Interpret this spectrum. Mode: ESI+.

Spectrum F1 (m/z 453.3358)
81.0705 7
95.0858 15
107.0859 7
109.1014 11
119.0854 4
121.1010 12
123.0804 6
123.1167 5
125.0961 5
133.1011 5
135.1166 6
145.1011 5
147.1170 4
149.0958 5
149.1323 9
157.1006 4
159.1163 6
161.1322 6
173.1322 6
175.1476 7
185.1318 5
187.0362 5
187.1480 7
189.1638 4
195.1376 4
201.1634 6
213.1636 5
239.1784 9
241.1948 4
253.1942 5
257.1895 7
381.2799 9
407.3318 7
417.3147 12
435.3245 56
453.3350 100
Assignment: Composition C30H45O3+; not identified further. Estimated probability 0.99. RT = 7.4 min.
Peaks:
- 453.3350 = C30H45O3+ (precursor)
- 435.3245 = C30H43O2+
- 417.3147 = C30H41O+
- 407.3318 = C29H43O+
- 381.2799 = C26H37O2+
- 257.1895 = C18H25O+
- 253.1942 = C19H25+
- 241.1948 = C18H25+
- 213.1636 = C16H21+
- 201.1634 = C15H21+
- 195.1376 = C12H19O2+
- 189.1638 = C14H21+
- 187.1480 = C14H19+
- 185.1318 = C14H17+
- 175.1476 = C13H19+
- 173.1322 = C13H17+
- 161.1322 = C12H17+
- 159.1163 = C12H15+
- 157.1006 = C12H13+
- 149.1323 = C11H17+
- 149.0958 = C10H13O+
- 147.1170 = C11H15+
- 145.1011 = C11H13+
- 135.1166 = C10H15+
- 133.1011 = C10H13+
- 125.0961 = C8H13O+
- 123.1167 = C9H15+
- 123.0804 = C8H11O+
- 121.1010 = C9H13+
- 119.0854 = C9H11+
- 109.1014 = C8H13+
- 107.0859 = C8H11+
- 95.0858 = C7H11+
- 81.0705 = C6H9+

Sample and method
Organism: Tilia americana
Mass spectrometer: Orbitrap Fusion
Material: flower
Setting: botanical garden, adult live plants
Project: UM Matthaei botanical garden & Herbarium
